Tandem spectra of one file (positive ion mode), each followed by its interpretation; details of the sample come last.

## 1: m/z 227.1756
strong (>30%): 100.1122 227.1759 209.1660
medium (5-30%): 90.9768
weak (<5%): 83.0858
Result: Ion formula C12H23N2O2+; adduct and structure open. (p = 1.00). Eluted at 468 s.
Peaks:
83.0858: C6H11+ loss of C6H12N2O2
100.1122: C6H14N+ loss of C6H9NO2
209.1660: C12H21N2O+ loss of H2O
227.1759: precursor

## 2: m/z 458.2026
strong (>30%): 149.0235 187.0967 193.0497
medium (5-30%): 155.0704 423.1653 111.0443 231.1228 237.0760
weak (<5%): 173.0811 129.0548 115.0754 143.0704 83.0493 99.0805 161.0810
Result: C21H32NO10+; most likely C21H28O10 as [M+NH4]+. No structure assigned. Likely class: Carboxylic acids and derivatives. (p = 0.99). Eluted at 469 s.
Peaks:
111.0443: C6H7O2+
149.0235: C8H5O3+
155.0704: C8H11O3+
173.0811: C8H13O4+
187.0967: C9H15O4+
193.0497: C10H9O4+
231.1228: C11H19O5+
237.0760: C12H13O5+
423.1653: C21H27O9+ loss of H2O + NH3

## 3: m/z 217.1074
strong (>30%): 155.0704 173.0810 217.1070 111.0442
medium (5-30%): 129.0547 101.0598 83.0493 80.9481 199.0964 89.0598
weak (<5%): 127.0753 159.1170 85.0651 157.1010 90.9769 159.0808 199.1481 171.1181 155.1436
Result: Ion formula C10H17O5+; adduct and structure open. (p = 0.99). Eluted at 470 s.
Peaks:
83.0493: C5H7O+ loss of C5H10O4
89.0598: C4H9O2+ loss of C6H8O3
101.0598: C5H9O2+ loss of C5H8O3
111.0442: C6H7O2+ loss of C4H10O3
127.0753: C7H11O2+ loss of C3H6O3
129.0547: C6H9O3+ loss of C4H8O2
155.0704: C8H11O3+ loss of C2H6O2
173.0810: C8H13O4+ loss of C2H4O
199.0964: C10H15O4+ loss of H2O
217.1070: precursor

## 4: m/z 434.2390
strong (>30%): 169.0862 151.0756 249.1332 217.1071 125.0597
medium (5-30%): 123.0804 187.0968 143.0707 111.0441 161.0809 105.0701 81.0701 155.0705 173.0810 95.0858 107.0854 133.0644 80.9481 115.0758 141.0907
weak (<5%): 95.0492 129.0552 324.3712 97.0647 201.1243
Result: C20H36NO9+; most likely C20H32O9 as [M+NH4]+. No structure assigned. (p = 0.97). Eluted at 470 s.
Peaks:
81.0701: C6H9+
95.0492: C6H7O+
95.0858: C7H11+
105.0701: C8H9+
107.0854: C8H11+
111.0441: C6H7O2+
115.0758: C6H11O2+
123.0804: C8H11O+
125.0597: C7H9O2+
129.0552: C6H9O3+
133.0644: C9H9O+
141.0907: C8H13O2+
143.0707: C7H11O3+
151.0756: C9H11O2+
155.0705: C8H11O3+
161.0809: C7H13O4+
169.0862: C9H13O3+
173.0810: C8H13O4+
187.0968: C9H15O4+
217.1071: C10H17O5+
249.1332: C11H21O6+ loss of C9H15NO3

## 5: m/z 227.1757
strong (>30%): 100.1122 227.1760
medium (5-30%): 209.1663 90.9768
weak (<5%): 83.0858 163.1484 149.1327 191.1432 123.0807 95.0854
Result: Ion formula C12H23N2O2+; adduct and structure open. (p = 1.00). Eluted at 474 s.
Peaks:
83.0858: C6H11+ loss of C6H12N2O2
100.1122: C6H14N+ loss of C6H9NO2
227.1760: precursor

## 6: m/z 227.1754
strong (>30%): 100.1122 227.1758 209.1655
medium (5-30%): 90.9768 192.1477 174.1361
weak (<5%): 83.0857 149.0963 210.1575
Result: Ion formula C12H23N2O2+; adduct and structure open. (p = 1.00). Eluted at 481 s.
Peaks:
100.1122: C6H14N+ loss of C6H9NO2
209.1655: C12H21N2O+ loss of H2O
227.1758: precursor

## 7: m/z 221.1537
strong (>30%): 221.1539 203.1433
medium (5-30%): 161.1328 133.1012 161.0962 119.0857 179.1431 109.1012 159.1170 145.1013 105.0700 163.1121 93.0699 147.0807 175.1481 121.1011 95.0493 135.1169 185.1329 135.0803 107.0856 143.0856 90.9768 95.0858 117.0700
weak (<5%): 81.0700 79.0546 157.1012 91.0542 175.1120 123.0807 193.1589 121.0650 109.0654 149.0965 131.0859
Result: Ion formula C14H21O2+; adduct and structure open. (p = 0.99). Eluted at 483 s.
Peaks:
79.0546: C6H7+ loss of C8H14O2
81.0700: C6H9+ loss of C8H12O2
91.0542: C7H7+ loss of C7H14O2
93.0699: C7H9+ loss of C7H12O2
95.0493: C6H7O+ loss of C8H14O
95.0858: C7H11+ loss of C7H10O2
105.0700: C8H9+ loss of C6H12O2
107.0856: C8H11+ loss of C6H10O2
109.0654: C7H9O+ loss of C7H12O
109.1012: C8H13+ loss of C6H8O2
117.0700: C9H9+ loss of C5H12O2
119.0857: C9H11+ loss of C5H10O2
121.0650: C8H9O+ loss of C6H12O
121.1011: C9H13+ loss of C5H8O2
123.0807: C8H11O+ loss of C6H10O
131.0859: C10H11+ loss of C4H10O2
133.1012: C10H13+ loss of C4H8O2
135.0803: C9H11O+ loss of C5H10O
135.1169: C10H15+ loss of C4H6O2
143.0856: C11H11+ loss of C3H10O2
145.1013: C11H13+ loss of C3H8O2
147.0807: C10H11O+ loss of C4H10O
149.0965: C10H13O+ loss of C4H8O
157.1012: C12H13+ loss of C2H8O2
159.1170: C12H15+ loss of C2H6O2
161.0962: C11H13O+ loss of C3H8O
161.1328: C12H17+ loss of C2H4O2
163.1121: C11H15O+ loss of C3H6O
175.1120: C12H15O+ loss of C2H6O
175.1481: C13H19+ loss of CH2O2
179.1431: C12H19O+ loss of C2H2O
185.1329: C14H17+ loss of 2 H2O
193.1589: C13H21O+ loss of CO
203.1433: C14H19O+ loss of H2O
221.1539: precursor

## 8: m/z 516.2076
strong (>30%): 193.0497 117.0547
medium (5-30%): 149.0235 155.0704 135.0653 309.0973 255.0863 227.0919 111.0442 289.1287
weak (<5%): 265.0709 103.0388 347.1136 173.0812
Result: Ion formula probably C23H34NO12+. (p = 0.75). Eluted at 484 s.
Peaks:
111.0442: C6H7O2+
117.0547: C5H9O3+
135.0653: C5H11O4+
149.0235: C8H5O3+
155.0704: C8H11O3+
193.0497: C10H9O4+
227.0919: C11H15O5+
255.0863: C12H15O6+
289.1287: C13H21O7+
309.0973: C15H17O7+

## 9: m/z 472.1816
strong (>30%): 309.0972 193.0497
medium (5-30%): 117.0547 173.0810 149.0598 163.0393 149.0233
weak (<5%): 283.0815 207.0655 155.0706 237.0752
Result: Ion formula C21H30NO11+; adduct and structure open. (p = 0.91). Eluted at 485 s.
Peaks:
117.0547: C5H9O3+
149.0233: C8H5O3+
149.0598: C9H9O2+
163.0393: C9H7O3+
173.0810: C8H13O4+
193.0497: C10H9O4+
207.0655: C11H11O4+
283.0815: C13H15O7+ loss of C8H15NO4
309.0972: C15H17O7+ loss of C6H13NO4

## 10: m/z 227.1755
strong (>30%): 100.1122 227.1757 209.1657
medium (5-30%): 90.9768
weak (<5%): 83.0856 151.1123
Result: Ion formula C12H23N2O2+; adduct and structure open. (p = 1.00). Eluted at 488 s.
Peaks:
100.1122: C6H14N+ loss of C6H9NO2
209.1657: C12H21N2O+ loss of H2O
227.1757: precursor

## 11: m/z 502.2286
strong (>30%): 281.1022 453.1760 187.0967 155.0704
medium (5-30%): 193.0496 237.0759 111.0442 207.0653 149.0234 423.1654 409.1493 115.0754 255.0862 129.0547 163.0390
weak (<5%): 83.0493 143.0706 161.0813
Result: C23H36NO11+; most likely C23H32O11 as [M+NH4]+. No structure assigned. Likely class: Carboxylic acids and derivatives. (p = 0.91). Eluted at 489 s.
Peaks:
83.0493: C5H7O+
111.0442: C6H7O2+
115.0754: C6H11O2+
129.0547: C6H9O3+
143.0706: C7H11O3+
149.0234: C8H5O3+
155.0704: C8H11O3+
163.0390: C9H7O3+
187.0967: C9H15O4+
193.0496: C10H9O4+
207.0653: C11H11O4+
237.0759: C12H13O5+
255.0862: C12H15O6+
281.1022: C14H17O6+
409.1493: C20H25O9+ loss of C3H11NO2
423.1654: C21H27O9+ loss of C2H9NO2
453.1760: C22H29O10+ loss of CH7NO

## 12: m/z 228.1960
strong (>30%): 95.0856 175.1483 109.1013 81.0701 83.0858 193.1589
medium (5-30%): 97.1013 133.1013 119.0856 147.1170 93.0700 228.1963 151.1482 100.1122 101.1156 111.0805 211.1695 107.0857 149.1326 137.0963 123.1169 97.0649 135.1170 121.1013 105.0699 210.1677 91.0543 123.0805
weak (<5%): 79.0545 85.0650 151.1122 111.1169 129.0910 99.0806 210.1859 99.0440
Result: Ion formula C13H26NO2+; adduct and structure open. Likely class: Fatty Acyls. (p = 1.00). Eluted at 490 s.
Peaks:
79.0545: C6H7+ loss of C7H19NO2
81.0701: C6H9+ loss of C7H17NO2
83.0858: C6H11+ loss of C7H15NO2
85.0650: C5H9O+ loss of C8H17NO
91.0543: C7H7+ loss of C6H19NO2
93.0700: C7H9+ loss of C6H17NO2
95.0856: C7H11+ loss of C6H15NO2
97.0649: C6H9O+ loss of C7H17NO
97.1013: C7H13+ loss of C6H13NO2
100.1122: C6H14N+ loss of C7H12O2
105.0699: C8H9+ loss of C5H17NO2
107.0857: C8H11+ loss of C5H15NO2
109.1013: C8H13+ loss of C5H13NO2
111.0805: C7H11O+ loss of C6H15NO
111.1169: C8H15+ loss of C5H11NO2
119.0856: C9H11+ loss of C4H15NO2
121.1013: C9H13+ loss of C4H13NO2
123.0805: C8H11O+ loss of C5H15NO
123.1169: C9H15+ loss of C4H11NO2
133.1013: C10H13+ loss of C3H13NO2
135.1170: C10H15+ loss of C3H11NO2
147.1170: C11H15+ loss of C2H11NO2
149.1326: C11H17+ loss of C2H9NO2
151.1122: C10H15O+ loss of C3H11NO
151.1482: C11H19+ loss of C2H7NO2
175.1483: C13H19+ loss of 2 H2O + NH3
193.1589: C13H21O+ loss of H2O + NH3
211.1695: C13H23O2+ loss of NH3
228.1963: precursor

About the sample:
Source given for the study: environmental samples
Mass spectrometer: Q Exactive
Sample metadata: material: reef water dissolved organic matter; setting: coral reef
Title: Moorea2021 Diel PearlJam Recharge
Accession: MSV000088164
